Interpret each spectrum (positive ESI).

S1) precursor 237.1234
> 25 %: 120.0808 [C8H10N+ loss of C4H7NO3] / 132.0807 [C9H10N+ loss of C3H7NO3] | 5–25 %: 192.0878 / 166.0863 [C9H12NO2+ loss of C3H5NO] / 103.0559 / 121.0826 / 130.0659 [C9H8N+ loss of C3H9NO3] / 105.0692 [C8H9+ loss of C4H8N2O3] / 193.0728 / 135.0294 / 117.0606 / 152.0579 / 119.0669 | ≤ 5 %: 175.0607 / 149.0573 / 104.0546 / 136.0638 / 115.0546
Call: Likely formula C12H16N2O3 ([M+H]+, ion C12H17N2O3+). Retention 1.0 min.

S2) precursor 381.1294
> 25 %: 156.0814 [C11H10N+] / 230.0813 [C13H12NO3+ loss of C4H9NO5] / 144.0809 [C10H10N+] / 184.0757 [C12H10NO+ loss of C5H11NO7] / 170.0606 [C11H8NO+] / 197.0832 [C13H11NO+•] / 188.0708 [C11H10NO2+ loss of C6H11NO6] / 168.0804 [C12H10N+] / 182.0605 [C12H8NO+ loss of C5H13NO7] / 202.0866 [C12H12NO2+ loss of C5H9NO6] / 290.1021 [C15H16NO5+ loss of C2H5NO3] / 130.0656 [C9H8N+] / 212.0700 / 160.0759 [C10H10NO+] / 346.0912 | 5–25 %: 364.1039 [C17H18NO8+ loss of NH3] / 272.0903 [C12H16O7+•] / 254.0805 / 146.0600 [C9H8NO+] / 172.0752 [C11H10NO+] / 228.0650 [C13H10NO3+ loss of C4H11NO5] / 318.0988 [C16H16NO6+ loss of CH5NO2] / 200.0690 [C9H12O5+•] / 229.0963 / 132.0814 [C9H10N+] / 198.0888 / 196.0757 [C13H10NO+ loss of C4H11NO7] / 308.1131 [C15H18NO6+ loss of C2H3NO2] / 185.0792 / 183.0661 / 157.0852 / 158.0951 / 231.0858 / 120.0807 [C8H10N+] / 282.0758 [C16H12NO4+ loss of CH9NO4] / 210.0913 [C14H12NO+ loss of C3H9NO7]
Call: Level 4: C17H20N2O8 | [M+H]+. Retention 1.0 min.

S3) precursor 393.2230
> 25 %: 230.1389 [C11H20NO4+ loss of C6H13NO4] / 309.1808 [C16H25N2O4+ loss of CH8O4] / 216.1232 [C10H18NO4+ loss of C7H15NO4] / 150.0917 [C9H12NO+] / 212.1280 [C11H18NO3+ loss of C6H15NO5] / 357.2023 [C17H29N2O6+ loss of 2 H2O] | 5–25 %: 198.1124 [C10H16NO3+ loss of C7H17NO5] / 164.1073 [C10H14NO+] / 307.1659 [C16H23N2O4+ loss of CH10O4] / 355.1849 / 310.1855 / 231.1426 / 339.1919 [C17H27N2O5+ loss of 3 H2O] / 263.1747 / 180.1025 [C10H14NO2+] / 182.1181 [C10H16NO2+] / 231.1713 [C11H23N2O3+ loss of C6H10O5] / 373.1983 / 196.1328 [C11H18NO2+ loss of C6H15NO6] / 217.1262 / 358.2061 / 210.1142 / 375.2123 [C17H31N2O7+ loss of H2O] / 116.0705 [C5H10NO2+] / 248.1485 / 194.1180 [C11H16NO2+ loss of C6H17NO6] / 213.1321 | ≤ 5 %: 86.0967 [C5H12N+] / 154.0862 [C8H12NO2+] / 258.1325 / 311.1936 / 128.1071 [C7H14NO+] / 151.0931 / 200.1283 / 229.1562 / 114.0919
Call: Likely formula C17H32N2O8 ([M+H]+, ion C17H33N2O8+). Likely class: Carboxylic acids and derivatives. Retention 1.0 min.

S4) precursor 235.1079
> 25 %: 120.0805 [C8H10N+ loss of C4H5NO3] / 153.0421 [C7H7NO3+•] / 135.0310 [C7H5NO2+•] | 5–25 %: 119.0718 / 144.0806 [C10H10N+ loss of C2H5NO3] / 190.0717 / 103.0550 [C8H7+ loss of C4H8N2O3] / 114.0437 / 105.0704 [C8H9+ loss of C4H6N2O3] / 121.0835 / 207.1141 [C11H15N2O2+ loss of CO] / 162.0897 / 188.0570 / 160.0761 [C10H10NO+ loss of C2H5NO2] / 134.0979 / 136.0151 / 104.0587 / 190.1260 / 91.0555 / 146.0630 | ≤ 5 %: 136.0332 / 144.0547 / 130.0667
Call: Likely formula C12H14N2O3 ([M+H]+, ion C12H15N2O3+). Retention 1.1 min.
Chance of each structure for C12H14N2O3 [M+H]+: 0.43 CYCLO(-PHE-SER), O=C1NC(Cc2ccccc2)C(=O)NC1CO; 0.06 6-benzyl-3-hydroxy-3-methylpiperazine-2,5-dione, CC1(O)NC(=O)C(Cc2ccccc2)NC1=O; 0.03 NC(CO)C1=NC(Cc2ccccc2)C(=O)O1 (in silico); 0.48 other

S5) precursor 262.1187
> 25 %: 175.0871 [C10H11N2O+ loss of C3H5NO2] / 145.0287 [C9H5O2+ loss of C4H11N3O] / 91.0546 [C7H7+ loss of C6H9N3O3] / 177.0556 [C10H9O3+ loss of C3H7N3] / 203.0822 [C11H11N2O2+ loss of C2H5NO] / 130.0645 [C9H8N+ loss of C4H8N2O3] / 147.0920 [C9H11N2+ loss of C4H5NO3] | 5–25 %: 158.0615 / 157.0766 [C10H9N2+ loss of C3H7NO3] / 117.0343 [C8H5O+ loss of C5H11N3O2] / 84.0449 [C4H6NO+ loss of C9H10N2O2] / 245.0928 [C13H13N2O3+ loss of NH3] / 142.0486 / 92.0590 / 120.0810 [C8H10N+ loss of C5H6N2O3] / 198.1133 / 132.1046 / 86.0972 [C5H12N+ loss of C8H4N2O3] / 176.0916 / 131.0514 / 134.0319 / 159.0929 [C10H11N2+ loss of C3H5NO3] | ≤ 5 %: 168.1015 [C9H14NO2+ loss of C4H2N2O] / 144.0756 / 146.0638 / 170.0615 / 152.0662 / 204.0920 / 149.0558 / 246.0951 / 246.1731 / 169.0905 / 228.1613
Call: Ion formula C13H16N3O3+; adduct and structure open. Retention 1.2 min.
Chance of each structure for C13H12N2O3 [M+NH4]+: 0.15 1-acetyl-3-benzylidenepiperazine-2,5-dione, CC(=O)N1CC(=O)NC(=Cc2ccccc2)C1=O; 0.85 other

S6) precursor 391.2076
> 25 %: 230.1392 [C11H20NO4+ loss of C6H11NO4] / 307.1651 [C16H23N2O4+ loss of CH8O4] | 5–25 %: 355.1861 [C17H27N2O6+ loss of 2 H2O] / 309.1812 [C16H25N2O4+ loss of CH6O4] / 212.1278 [C11H18NO3+ loss of C6H13NO5] / 164.1074 [C10H14NO+] / 231.1429 / 216.1237 [C10H18NO4+ loss of C7H13NO4] / 116.0700 [C5H10NO2+] / 150.0910 [C9H12NO+] / 357.2012 / 194.1175 [C11H16NO2+ loss of C6H15NO6] / 248.1488 [C11H22NO5+ loss of C6H9NO3] / 373.1980 [C17H29N2O7+ loss of H2O] / 308.1695 | ≤ 5 %: 198.1134 [C10H16NO3+ loss of C7H15NO5] / 339.1887 / 86.0969 [C5H12N+] / 356.1900 / 242.1016 / 196.1347 / 229.1558 / 337.1771 / 128.1069 / 310.1824 / 213.1314 / 210.1122 / 170.1182 / 168.1006 / 263.1745 / 182.1177 / 375.2091 / 391.2068 [C17H31N2O8+ (precursor)] / 170.0808 / 214.1426 / 180.1027
Call: Likely formula C17H30N2O8 ([M+H]+, ion C17H31N2O8+). Retention 1.2 min.
Chance of each structure for C17H30N2O8 [M+H]+: 0.17 CC(C)CC(NCC(=O)C(O)C(O)C(O)CO)C(=O)N1CCCC1C(=O)O (in silico); 0.03 CCC(C)C(NCC(=O)C(O)C(O)C(O)CO)C(=O)N1CCCC1C(=O)O (in silico); 0.80 other

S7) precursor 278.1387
> 25 %: 140.1072 [C8H14NO+ loss of C7H6O3] / 278.1395 [C15H20NO4+ (precursor)] | 5–25 %: 121.0288 [C7H5O2+ loss of C8H15NO2] / 122.0964 [C8H12N+ loss of C7H8O4] / 120.0809 [C8H10N+ loss of C7H10O4] / 141.1104 | ≤ 5 %: 91.0539 / 186.0918 / 109.0647 / 231.1123 / 156.0805 / 144.0799 / 122.0333 / 94.0651 / 124.1118 / 121.0834 / 107.0726 / 79.0545 / 81.0709 / 168.0820
Call: Ion formula C15H20NO4+; adduct and structure open. Retention 1.4 min.

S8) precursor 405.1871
> 25 %: 244.1182 [C11H18NO5+ loss of C6H11NO4] / 262.1279 | 5–25 %: 245.1208 / 369.1658 [C17H25N2O7+ loss of 2 H2O] / 230.1019 [C10H16NO5+ loss of C7H13NO4] / 263.1334 / 226.1085 [C11H16NO4+ loss of C6H13NO5] / 208.0942 / 248.1095 / 307.1624 / 116.0727 / 143.0350 [C6H7O4+] / 371.1797 / 216.1214 / 86.0965 [C5H12N+] | ≤ 5 %: 150.0911 [C9H12NO+] / 387.1765 [C17H27N2O8+ loss of H2O] / 188.0533 / 158.1203 / 164.1067 [C10H14NO+] / 351.1544 [C17H23N2O6+ loss of 3 H2O] / 213.1223 / 210.1125 / 244.0800 / 170.0823 / 178.1255 / 122.0597 / 227.1142 / 156.1079 / 228.1149 / 166.0862 / 256.0811 / 317.1311
Call: Likely formula C17H28N2O9 ([M+H]+, ion C17H29N2O9+). Retention 1.4 min.

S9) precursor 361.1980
> 25 %: 200.1290 [C10H18NO3+ loss of C6H11NO4] | 5–25 %: 186.1119 [C9H16NO3+ loss of C7H13NO4] / 309.1783 / 218.1402 / 182.1201 / 158.0965 [C11H12N+] / 188.0719 [C11H10NO2+ loss of C5H19NO5] / 150.0894 / 144.0818 [C10H10N+] / 164.1063 / 156.0820 [C11H10N+] / 168.0830 / 172.0769 [C11H10NO+ loss of C5H19NO6] / 163.0775 / 201.1314 / 170.0615 / 185.0588 / 168.1029 [C9H14NO2+ loss of C7H15NO5] / 307.1656 [C16H23N2O4+ loss of 3 H2O] / 184.0762 [C12H10NO+ loss of C4H19NO6] / 185.1088 / 325.1769 [C16H25N2O5+ loss of 2 H2O] / 196.0721 / 230.0779 / 345.1121 / 152.1081 [C9H14NO+] / 171.0932 / 204.1237 [C9H18NO4+ loss of C7H11NO3] / 86.0969 [C5H12N+] | ≤ 5 %: 202.0812 / 159.1035 / 197.0866 / 163.0413 / 228.0698 / 166.1217 / 219.0998
Call: Ion formula C16H29N2O7+; adduct and structure open. Retention 1.4 min.

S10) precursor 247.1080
> 25 %: 156.0808 [C11H10N+ loss of C2H5NO3] / 129.0699 [C10H9+ loss of C3H6N2O3] | 5–25 %: 144.0809 [C10H10N+ loss of C3H5NO3] / 130.0660 [C9H8N+ loss of C4H7NO3] / 170.0606 [C11H8NO+ loss of C2H7NO2] / 174.0910 [C11H12NO+ loss of C2H3NO2] / 132.0808 [C9H10N+ loss of C4H5NO3] / 157.0853 / 146.0603 [C9H8NO+ loss of C4H7NO2] / 184.0759 [C12H10NO+ loss of CH5NO2] / 155.0727 / 128.0611 / 160.0758 [C10H10NO+ loss of C3H5NO2] / 188.0708 [C11H10NO2+ loss of C2H5NO] / 131.0721 | ≤ 5 %: 143.0726 / 118.0660 [C8H8N+ loss of C5H7NO3] / 158.0958 / 168.0819 / 142.0649 / 202.0867 / 230.0799 / 173.0828 / 154.0671 / 183.0916 / 146.0957 / 212.0715 / 183.0680 / 172.0768 / 167.0735 / 203.0447 / 158.0575 / 145.0828 / 117.0567 / 169.0839 / 147.0631
Call: Likely formula C13H14N2O3 ([M+H]+, ion C13H15N2O3+). Retention 1.5 min.
Chance of each structure for C13H14N2O3 [M+H]+: 0.38 O=C(O)C1Cc2c([nH]c3ccccc23)C(CO)N1; 0.04 3-(2-acetyl-1H-indol-3-yl)-2-aminopropanoic acid, CC(=O)c1[nH]c2ccccc2c1CC(N)C(=O)O; 0.03 3-(3-acetylindol-3-yl)-2-aminopropanoic acid, CC(=O)C1(CC(N)C(=O)O)C=Nc2ccccc21; 0.55 other

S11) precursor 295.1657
> 25 %: 136.0759 [C8H10NO+ loss of C7H13NO3] | 5–25 %: 119.0491 [C8H7O+ loss of C7H16N2O3] / 91.0548 [C7H7+] / 137.0789 | ≤ 5 %: 120.0814 [C8H10N+ loss of C7H13NO4] / 86.0975 / 118.0648 / 260.1031 / 132.1027 / 189.0747 / 100.0759 / 92.0592 / 120.0535 / 109.0659 / 121.0651 / 141.0660
Call: H-Tyr-Leu-OH, CC(C)CC(NC(=O)C(N)Cc1ccc(O)cc1)C(=O)O or a close isomer (C15H22N2O4, [M+H]+). Retention 1.5 min.
Chance of each structure for C15H22N2O4 [M+H]+: 0.20 H-Tyr-Leu-OH, CC(C)CC(NC(=O)C(N)Cc1ccc(O)cc1)C(=O)O; 0.09 H-Tyr-Ile-OH, CCC(C)C(NC(=O)C(N)Cc1ccc(O)cc1)C(=O)O; 0.71 other

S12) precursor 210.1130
> 25 %: 149.0600 [C9H9O2+ loss of C2H7NO] / 105.0338 [C7H5O+ loss of C4H11NO2] / 210.1117 [C11H16NO3+ (precursor)] / 96.0446 [C5H6NO+ loss of C6H10O2] | 5–25 %: 106.0377 / 150.0635 / 118.0634 / 136.0730 | ≤ 5 %: 170.0610 / 108.0834
Call: Ion formula C11H16NO3+; adduct and structure open. Retention 1.6 min.
Chance of each structure for C11H15NO3 [M+H]+: 0.22 N,N-bis(2-hydroxyethyl)benzamide, O=C(c1ccccc1)N(CCO)CCO; 0.78 other

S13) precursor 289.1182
> 25 %: 211.0869 [C13H11N2O+ loss of C2H6O3] / 182.0839 [C12H10N2+•] | 5–25 %: 241.0970 [C14H13N2O2+ loss of CH4O2] / 271.1075 [C15H15N2O3+ loss of H2O] / 289.1179 [C15H17N2O4+ (precursor)] / 212.0907 / 253.0970 [C15H13N2O2+ loss of 2 H2O] / 195.0920 [C13H11N2+ loss of C2H6O4] / 183.0893 / 207.0914 [C14H11N2+ loss of CH6O4] / 225.1031 [C14H13N2O+ loss of CH2O2 + H2O] / 144.1008 | ≤ 5 %: 223.0860 / 198.0758 [C9H12NO4+ loss of C6H5N] / 163.0399 [C9H7O3+ loss of C6H10N2O] / 181.0780 / 209.0706 [C13H9N2O+ loss of C2H8O3] / 197.0725 / 235.0877 / 213.0936 / 210.0780 / 206.0827 / 272.1084 / 242.1011 / 157.1029 / 224.0945 / 211.0332 / 208.0917 / 196.0766 / 130.0675 / 110.0663 / 84.0804 / 116.0703 / 184.0979 / 185.0743
Call: Likely formula C15H16N2O4 ([M+H]+, ion C15H17N2O4+). Retention 1.8 min.
Chance of each structure for C15H16N2O4 [M+H]+: 0.15 OCC(O)C(O)C(O)c1nccc2c1[nH]c1ccccc12 (in silico); 0.85 other

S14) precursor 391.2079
> 25 %: 230.1398 [C11H20NO4+ loss of C6H11NO4] / 355.1870 [C17H27N2O6+ loss of 2 H2O] | 5–25 %: 307.1652 [C16H23N2O4+ loss of CH8O4] / 164.1083 [C10H14NO+] / 231.1394 [C15H19O2+ loss of C2H12N2O6] / 212.1271 / 116.0711 [C5H10NO2+] / 248.1500 [C11H22NO5+ loss of C6H9NO3] / 229.1544 [C11H21N2O3+ loss of C6H10O5] / 216.1260 / 309.1825 [C16H25N2O4+ loss of CH6O4] / 86.0965 [C5H12N+] / 373.1989 [C17H29N2O7+ loss of H2O] / 230.0967 / 356.1832 / 355.1197 | ≤ 5 %: 242.1051 / 128.1016 / 291.0636
Call: Likely formula C17H30N2O8 ([M+H]+, ion C17H31N2O8+). Retention 1.8 min.
Chance of each structure for C17H30N2O8 [M+H]+: 0.17 CC(C)CC(NCC(=O)C(O)C(O)C(O)CO)C(=O)N1CCCC1C(=O)O (in silico); 0.03 CCC(C)C(NCC(=O)C(O)C(O)C(O)CO)C(=O)N1CCCC1C(=O)O (in silico); 0.80 other

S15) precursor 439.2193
> 25 %: 147.0444 [C9H7O2+] / 277.1662 [C14H21N4O2+ loss of C6H10O5] / 439.2187 [C20H31N4O7+ (precursor)] | 5–25 %: 260.1404 [C14H18N3O2+ loss of C6H13NO5] / 218.1186 [C13H16NO2+] / 278.1684 / 114.1033 [C5H12N3+] / 148.0475 / 217.1325 / 319.1755 [C15H27O7+ loss of C5H4N4] / 343.1734 / 235.1464 / 162.0782 / 261.1447 | ≤ 5 %: 144.0653 [C6H10NO3+] / 301.1686 / 344.1632 / 403.2014 / 296.1140 / 213.1197 / 302.1508 / 278.1083 / 188.0731 / 155.1290 / 115.0862 / 156.1138 / 219.1235 / 197.1370 / 119.0506 / 405.1617 / 198.0909 / 180.0865 / 120.0800 / 130.0647 / 349.1884 / 421.2130
Call: Likely formula C20H30N4O7 ([M+H]+, ion C20H31N4O7+). Retention 1.8 min.
Chance of each structure for C20H30N4O7 [M+H]+: 0.15 N=C(NCCCCNC(=O)C=Cc1ccc(O)cc1)NC1OC(CO)C(O)C(O)C1O (in silico); 0.85 other

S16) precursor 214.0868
> 25 %: 168.0811 [C12H10N+ loss of CH2O2] / 169.0788 / 154.0652 [C11H8N+ loss of C2H4O2] / 167.0728 [C12H9N+•] | 5–25 %: 144.0814 [C10H10N+ loss of C3H2O2] / 155.0691 / 130.0646 [C9H8N+ loss of C4H4O2] / 170.0814 / 172.0764 [C11H10NO+ loss of C2H2O] / 196.0764 [C13H10NO+ loss of H2O] | ≤ 5 %: 115.0548 [C9H7+ loss of C4H5NO2] / 141.0698 / 142.0660 / 143.0759 / 145.0733 / 118.0643 / 214.0878 [C13H12NO2+ (precursor)] / 128.0614 / 128.0471 / 146.0584 / 156.0675 / 153.0639 / 166.0660
Call: Ion formula C13H12NO2+; adduct and structure open. Retention 1.9 min.

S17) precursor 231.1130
> 25 %: 158.0966 [C11H12N+ loss of C2H3NO2] / 143.0730 [C10H9N+•] / 168.0811 [C12H10N+ loss of CH5NO2] | 5–25 %: 130.0652 [C9H8N+ indolylmethyl (quinolinium)] / 154.0653 [C11H8N+ loss of C2H7NO2] / 156.0808 [C11H10N+ loss of C2H5NO2] / 157.0888 [C11H11N+•] / 144.0794 / 146.0600 [C9H8NO+ loss of C4H7NO] / 159.0993 / 169.0863 / 118.0652 [C8H8N+ loss of C5H7NO2] | ≤ 5 %: 167.0730 / 188.0713 [C11H10NO2+ loss of C2H5N] / 214.0870 [C13H12NO2+ loss of NH3] / 155.0697 / 170.0956 / 117.0589 / 172.0749 / 196.0760 [C13H10NO+ loss of H2O + NH3] / 131.0699 / 142.0669 / 141.0701 / 115.0544 / 170.0604 / 129.0703 / 132.0812
Call: Tetrahydroharman-3-carboxylic acid, C13H14N2O2, [M+H]+, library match (level 2). SMILES CC1NC(C(=O)O)Cc2c1[nH]c1ccccc21 Isomers are not excluded. Retention 1.9 min.

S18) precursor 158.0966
> 25 %: 143.0729 [C10H9N+•] | 5–25 %: 158.0964 [C11H12N+ (precursor)] / 117.0579 [C8H7N+•] / 115.0541 [C9H7+ loss of C2H5N] / 142.0652 [C10H8N+ loss of CH4] / 144.0765 / 130.0648 [C9H8N+ loss of C2H4] / 156.0808 / 116.0616 | ≤ 5 %: 128.0504 / 91.0532 / 129.0695 / 118.0639 / 131.0717 / 90.0467 / 103.0552 / 146.0597 / 141.0707 / 93.0583
Call: Ion formula C11H12N+; adduct and structure open. May be an in-source fragment. Possibly an in-source product of S17. Retention 2.0 min.

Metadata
Source given for the study: food metagenome
Acquired on: maXis
Preparation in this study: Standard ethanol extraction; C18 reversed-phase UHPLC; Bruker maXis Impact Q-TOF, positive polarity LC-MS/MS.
Extract: ethanol
Method: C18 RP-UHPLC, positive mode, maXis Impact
Material: grape
Title: GFOP - Food - Plate12 fruit vegetable
